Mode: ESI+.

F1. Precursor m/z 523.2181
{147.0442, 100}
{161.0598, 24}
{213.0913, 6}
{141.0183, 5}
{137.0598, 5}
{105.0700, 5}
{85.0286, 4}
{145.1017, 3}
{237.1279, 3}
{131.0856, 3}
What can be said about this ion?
The ion is C26H35O11+. Estimated probability 0.97. Collision energy 50.
Peak assignments: m/z 105.0700 C8H9+; m/z 137.0598 C8H9O2+; m/z 141.0183 C6H5O4+; m/z 147.0442 C9H7O2+; m/z 161.0598 C10H9O2+; m/z 213.0913 C14H13O2+

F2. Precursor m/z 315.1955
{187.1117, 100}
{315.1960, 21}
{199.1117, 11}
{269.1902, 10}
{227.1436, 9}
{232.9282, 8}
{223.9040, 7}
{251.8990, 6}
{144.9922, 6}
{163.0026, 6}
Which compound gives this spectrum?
Ion C20H27O3+, likely [M+H]+ of C20H26O3; structure open. Estimated probability 0.94. Collision energy 30.
Structure candidates for C20H26O3 [M+H]+, most likely first: CC(C)c1ccc2c(c1)C(=O)CC1C(C)(C(=O)O)CCCC21C 0.34; CC(C)c1ccc2c(c1)C(=O)CC1C(C)(OC=O)CCCC21C 0.04; not listed 0.62
Peak assignments: m/z 187.1117 C13H15O+; m/z 199.1117 C14H15O+; m/z 227.1436 C16H19O+ (loss of C4H8O2); m/z 269.1902 C19H25O+ (loss of CH2O2); m/z 315.1960 C20H27O3+ precursor

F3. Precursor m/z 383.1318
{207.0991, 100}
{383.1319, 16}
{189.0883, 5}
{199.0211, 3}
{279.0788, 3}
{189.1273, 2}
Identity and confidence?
Ion C16H24NaO9+, likely [M+Na]+ of C16H24O9; structure open. Estimated probability 0.98. Collision energy 20.
Structure candidates for C16H24O9 [M+Na]+, most likely first: CC(=CC1C(C(=O)OC2OC(C(=O)O)C(O)C(O)C2O)C1(C)C)CO 0.12; not listed 0.88
Peak assignments: m/z 189.0883 C10H14NaO2+; m/z 207.0991 C10H16NaO3+; m/z 383.1319 C16H24NaO9+ precursor

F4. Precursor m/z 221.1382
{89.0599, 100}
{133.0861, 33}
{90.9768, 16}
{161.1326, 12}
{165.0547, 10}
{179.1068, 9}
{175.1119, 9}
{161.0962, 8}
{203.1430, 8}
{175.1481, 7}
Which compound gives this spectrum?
Ion C10H21O5+, likely [M+H]+ of C10H20O5; structure open. Estimated probability 0.95. Collision energy 20.
Structure candidates, most likely first: 15-Crown-5, C1COCCOCCOCCOCCO1 as [M+H]+ 0.50; pentaethylene glycol, OCCOCCOCCOCCOCCO as [M+H-H2O]+ 0.14; not listed 0.36
Peak assignments: m/z 89.0599 C4H9O2+; m/z 133.0861 C6H13O3+ (loss of C4H8O2)

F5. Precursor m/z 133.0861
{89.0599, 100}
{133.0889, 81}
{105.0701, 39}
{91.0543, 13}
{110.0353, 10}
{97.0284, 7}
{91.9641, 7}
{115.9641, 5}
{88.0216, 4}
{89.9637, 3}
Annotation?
The ion is C6H13O3+. May be an in-source fragment. Estimated probability 0.99. Collision energy 10.
Peak assignments: m/z 89.0599 C4H9O2+ (loss of C2H4O)

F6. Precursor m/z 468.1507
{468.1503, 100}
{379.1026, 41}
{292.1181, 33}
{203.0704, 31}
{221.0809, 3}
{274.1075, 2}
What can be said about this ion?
Best ion formula, uncertain: C21H26NO11+. Estimated probability 0.59. Collision energy 10.
Peak assignments: m/z 203.0704 C12H11O3+; m/z 221.0809 C12H13O4+; m/z 274.1075 C15H16NO4+; m/z 292.1181 C15H18NO5+; m/z 379.1026 C18H19O9+ (loss of C3H7NO2); m/z 468.1503 C21H26NO11+ precursor

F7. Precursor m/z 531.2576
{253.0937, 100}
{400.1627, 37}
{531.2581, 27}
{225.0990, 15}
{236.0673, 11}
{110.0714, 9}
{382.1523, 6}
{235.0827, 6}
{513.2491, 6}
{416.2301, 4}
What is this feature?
Ion C25H35N6O7+, likely [M+H]+ of C25H34N6O7; structure open. Class: Polypeptides. Estimated probability 0.96. Collision energy 25.
Structure candidates for C25H34N6O7 [M+H]+, most likely first: CC(C)CC(NC(=O)C(Cc1ccccc1)NC(=O)C(Cc1cnc[nH]1)NC(=O)C(N)CC(=O)O)C(=O)O (in silico) 0.10; CCC(C)C(NC(=O)C(Cc1ccccc1)NC(=O)C(Cc1cnc[nH]1)NC(=O)C(N)CC(=O)O)C(=O)O (in silico) 0.06; not listed 0.84
Peak assignments: m/z 110.0714 C5H8N3+; m/z 225.0990 C9H13N4O3+; m/z 235.0827 C10H11N4O3+; m/z 236.0673 C10H10N3O4+; m/z 253.0937 C10H13N4O4+; m/z 382.1523 C19H20N5O4+; m/z 400.1627 C19H22N5O5+; m/z 416.2301 C21H30N5O4+; m/z 531.2581 C25H35N6O7+ precursor

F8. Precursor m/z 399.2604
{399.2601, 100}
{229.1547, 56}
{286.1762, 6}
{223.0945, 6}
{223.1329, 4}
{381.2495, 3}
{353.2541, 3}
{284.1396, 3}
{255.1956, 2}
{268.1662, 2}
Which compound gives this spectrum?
Ion C19H35N4O5+, likely [M+H]+ of C19H34N4O5; structure open. Class: Polypeptides. Estimated probability 0.97. Collision energy 10.
Peak assignments: m/z 223.1329 C13H19O3+; m/z 229.1547 C11H21N2O3+; m/z 255.1956 C15H27O3+; m/z 286.1762 C13H24N3O4+; m/z 381.2495 C19H33N4O4+ (loss of H2O); m/z 399.2601 C19H35N4O5+ precursor

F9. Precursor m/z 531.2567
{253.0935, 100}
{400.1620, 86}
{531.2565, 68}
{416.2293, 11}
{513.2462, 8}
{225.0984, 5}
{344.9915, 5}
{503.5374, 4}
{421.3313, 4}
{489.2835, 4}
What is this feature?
Ion C25H35N6O7+, likely [M+H]+ of C25H34N6O7; structure open. Estimated probability 0.98. Collision energy 20.
Structure candidates for C25H34N6O7 [M+H]+, most likely first: CC(C)CC(NC(=O)C(Cc1ccccc1)NC(=O)C(Cc1cnc[nH]1)NC(=O)C(N)CC(=O)O)C(=O)O (in silico) 0.10; CCC(C)C(NC(=O)C(Cc1ccccc1)NC(=O)C(Cc1cnc[nH]1)NC(=O)C(N)CC(=O)O)C(=O)O (in silico) 0.06; not listed 0.84
Peak assignments: m/z 225.0984 C9H13N4O3+; m/z 253.0935 C10H13N4O4+; m/z 400.1620 C19H22N5O5+; m/z 416.2293 C21H30N5O4+; m/z 513.2462 C25H33N6O6+ (loss of H2O); m/z 531.2565 C25H35N6O7+ precursor

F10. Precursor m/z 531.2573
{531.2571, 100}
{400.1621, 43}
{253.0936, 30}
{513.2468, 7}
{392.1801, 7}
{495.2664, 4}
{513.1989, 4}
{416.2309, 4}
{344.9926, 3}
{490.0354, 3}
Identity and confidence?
Ion C25H35N6O7+, likely [M+H]+ of C25H34N6O7; structure open. Class: Polypeptides. Estimated probability 0.95. Collision energy 15.
Structure candidates for C25H34N6O7 [M+H]+, most likely first: CC(C)CC(NC(=O)C(Cc1ccccc1)NC(=O)C(Cc1cnc[nH]1)NC(=O)C(N)CC(=O)O)C(=O)O (in silico) 0.10; CCC(C)C(NC(=O)C(Cc1ccccc1)NC(=O)C(Cc1cnc[nH]1)NC(=O)C(N)CC(=O)O)C(=O)O (in silico) 0.06; not listed 0.84
Peak assignments: m/z 253.0936 C10H13N4O4+; m/z 392.1801 C17H24N6O5+•; m/z 400.1621 C19H22N5O5+; m/z 416.2309 C21H30N5O4+; m/z 513.2468 C25H33N6O6+ (loss of H2O); m/z 531.2571 C25H35N6O7+ precursor

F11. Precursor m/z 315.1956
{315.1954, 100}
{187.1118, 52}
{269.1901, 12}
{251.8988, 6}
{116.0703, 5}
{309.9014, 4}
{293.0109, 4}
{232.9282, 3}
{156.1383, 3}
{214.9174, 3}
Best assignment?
Ion C20H27O3+, likely [M+H]+ of C20H26O3; structure open. Estimated probability 0.94. Collision energy 20.
Structure candidates for C20H26O3 [M+H]+, most likely first: CC(C)c1ccc2c(c1)C(=O)CC1C(C)(C(=O)O)CCCC21C 0.34; CC(C)c1ccc2c(c1)C(=O)CC1C(C)(OC=O)CCCC21C 0.04; not listed 0.62
Peak assignments: m/z 187.1118 C13H15O+; m/z 269.1901 C19H25O+ (loss of CH2O2); m/z 315.1954 C20H27O3+ precursor

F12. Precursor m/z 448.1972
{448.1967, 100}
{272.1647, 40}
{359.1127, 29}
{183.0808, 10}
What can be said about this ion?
The ion is C23H30NO8+. Estimated probability 0.92. Collision energy 10.
Structure candidates for C23H29NO8 [M+H]+, most likely first: CN1CCC23CCCCC2C1C(=O)c1ccc(OC2OC(C(=O)O)C(O)C(O)C2O)cc13 0.18; CN1CCC23c4c5cccc4OC2C(OC2OC(C(=O)O)C(O)C(O)C2O)CCC3C1C5 0.04; not listed 0.78
Peak assignments: m/z 183.0808 C13H11O+; m/z 272.1647 C17H22NO2+; m/z 359.1127 C19H19O7+ (loss of C4H11NO); m/z 448.1967 C23H30NO8+ precursor

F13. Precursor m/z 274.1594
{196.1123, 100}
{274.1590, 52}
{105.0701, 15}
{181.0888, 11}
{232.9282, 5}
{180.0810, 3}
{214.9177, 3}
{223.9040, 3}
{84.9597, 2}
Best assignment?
Ion C20H20N+, likely [M+H]+ of C20H19N; structure open. Estimated probability 0.97. Collision energy 25.
Structure candidates for C20H19N [M+H]+, most likely first: N-phenyl-2-(1-phenylethyl)aniline, CC(c1ccccc1)c1ccccc1Nc1ccccc1 0.43; CC(c1ccccc1)c1cccc(-c2ccccc2)c1N (in silico) 0.08; not listed 0.49
Peak assignments: m/z 105.0701 C8H9+; m/z 181.0888 C13H11N+•; m/z 196.1123 C14H14N+ (loss of C6H6); m/z 274.1590 C20H20N+ precursor

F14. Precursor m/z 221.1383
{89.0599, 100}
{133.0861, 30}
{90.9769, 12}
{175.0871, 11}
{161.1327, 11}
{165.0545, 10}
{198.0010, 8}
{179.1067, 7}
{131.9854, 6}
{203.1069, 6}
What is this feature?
Ion C10H21O5+, likely [M+H]+ of C10H20O5; structure open. Estimated probability 0.92. Collision energy 20.
Structure candidates, most likely first: 15-Crown-5, C1COCCOCCOCCOCCO1 as [M+H]+ 0.50; pentaethylene glycol, OCCOCCOCCOCCOCCO as [M+H-H2O]+ 0.14; not listed 0.36
Peak assignments: m/z 89.0599 C4H9O2+; m/z 133.0861 C6H13O3+ (loss of C4H8O2)

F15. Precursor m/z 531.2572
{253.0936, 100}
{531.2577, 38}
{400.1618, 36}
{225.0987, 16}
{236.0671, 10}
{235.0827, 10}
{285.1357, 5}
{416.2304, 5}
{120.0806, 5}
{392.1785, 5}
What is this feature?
Ion C25H35N6O7+, likely [M+H]+ of C25H34N6O7; structure open. Class: Polypeptides. Estimated probability 0.99. Collision energy 25.
Structure candidates for C25H34N6O7 [M+H]+, most likely first: CCC(C)C(NC(=O)C(Cc1ccccc1)NC(=O)C(Cc1cnc[nH]1)NC(=O)C(N)CC(=O)O)C(=O)O (in silico) 0.09; CC(C)CC(NC(=O)C(Cc1ccccc1)NC(=O)C(Cc1cnc[nH]1)NC(=O)C(N)CC(=O)O)C(=O)O (in silico) 0.09; not listed 0.82
Peak assignments: m/z 120.0806 C8H10N+; m/z 225.0987 C9H13N4O3+; m/z 235.0827 C10H11N4O3+; m/z 236.0671 C10H10N3O4+; m/z 253.0936 C10H13N4O4+; m/z 285.1357 C15H17N4O2+; m/z 400.1618 C19H22N5O5+; m/z 416.2304 C21H30N5O4+; m/z 531.2577 C25H35N6O7+ precursor

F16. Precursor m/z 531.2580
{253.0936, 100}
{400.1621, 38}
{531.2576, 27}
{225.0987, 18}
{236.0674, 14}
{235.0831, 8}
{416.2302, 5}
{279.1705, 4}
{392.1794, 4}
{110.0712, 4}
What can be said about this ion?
Ion C25H35N6O7+, likely [M+H]+ of C25H34N6O7; structure open. Class: Polypeptides. Estimated probability 0.95. Collision energy 25.
Structure candidates for C25H34N6O7 [M+H]+, most likely first: CC(C)CC(NC(=O)C(Cc1ccccc1)NC(=O)C(Cc1cnc[nH]1)NC(=O)C(N)CC(=O)O)C(=O)O (in silico) 0.10; CCC(C)C(NC(=O)C(Cc1ccccc1)NC(=O)C(Cc1cnc[nH]1)NC(=O)C(N)CC(=O)O)C(=O)O (in silico) 0.06; not listed 0.84
Peak assignments: m/z 225.0987 C9H13N4O3+; m/z 235.0831 C10H11N4O3+; m/z 236.0674 C10H10N3O4+; m/z 253.0936 C10H13N4O4+; m/z 279.1705 C15H23N2O3+; m/z 400.1621 C19H22N5O5+; m/z 416.2302 C21H30N5O4+; m/z 531.2576 C25H35N6O7+ precursor

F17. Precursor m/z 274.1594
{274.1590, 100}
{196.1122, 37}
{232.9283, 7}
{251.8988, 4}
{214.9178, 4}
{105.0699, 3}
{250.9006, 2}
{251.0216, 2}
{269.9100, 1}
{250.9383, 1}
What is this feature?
Ion C20H20N+, likely [M+H]+ of C20H19N; structure open. Class: Benzene and substituted derivatives. Estimated probability 0.99. Collision energy 15.
Structure candidates for C20H19N [M+H]+, most likely first: N-phenyl-2-(1-phenylethyl)aniline, CC(c1ccccc1)c1ccccc1Nc1ccccc1 0.40; CC(c1ccccc1)c1cccc(-c2ccccc2)c1N (in silico) 0.07; not listed 0.53
Peak assignments: m/z 105.0699 C8H9+; m/z 196.1122 C14H14N+ (loss of C6H6); m/z 274.1590 C20H20N+ precursor

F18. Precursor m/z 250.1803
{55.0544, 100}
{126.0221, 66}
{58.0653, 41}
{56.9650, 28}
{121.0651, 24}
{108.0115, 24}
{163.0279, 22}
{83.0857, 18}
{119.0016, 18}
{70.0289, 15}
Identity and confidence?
The ion is C15H24NO2+. Estimated probability 0.92. Collision energy 50.
Peak assignments: m/z 55.0544 C4H7+; m/z 58.0653 C3H8N+; m/z 70.0289 C3H4NO+; m/z 83.0857 C6H11+; m/z 121.0651 C8H9O+

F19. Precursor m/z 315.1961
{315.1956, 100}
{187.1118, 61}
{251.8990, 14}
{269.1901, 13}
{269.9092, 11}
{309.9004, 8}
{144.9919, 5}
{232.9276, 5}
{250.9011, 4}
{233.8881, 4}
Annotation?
Ion C20H27O3+, likely [M+H]+ of C20H26O3; structure open. Estimated probability 0.93. Collision energy 20.
Structure candidates for C20H26O3 [M+H]+, most likely first: CC(C)c1ccc2c(c1)C(=O)CC1C(C)(C(=O)O)CCCC21C 0.34; CC(C)c1ccc2c(c1)C(=O)CC1C(C)(OC=O)CCCC21C 0.04; not listed 0.62
Peak assignments: m/z 187.1118 C13H15O+; m/z 269.1901 C19H25O+ (loss of CH2O2); m/z 315.1956 C20H27O3+ precursor

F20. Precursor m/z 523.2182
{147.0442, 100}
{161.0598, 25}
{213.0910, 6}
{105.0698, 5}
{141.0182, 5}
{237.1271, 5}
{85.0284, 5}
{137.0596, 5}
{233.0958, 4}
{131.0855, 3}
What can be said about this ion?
The ion is C26H35O11+. Estimated probability 0.97. Collision energy 50.
Peak assignments: m/z 85.0284 C4H5O2+; m/z 105.0698 C8H9+; m/z 137.0596 C8H9O2+; m/z 141.0182 C6H5O4+; m/z 147.0442 C9H7O2+; m/z 161.0598 C10H9O2+; m/z 213.0910 C14H13O2+; m/z 233.0958 C17H13O+; m/z 237.1271 C17H17O+

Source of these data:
Study organism: Homo sapiens
Data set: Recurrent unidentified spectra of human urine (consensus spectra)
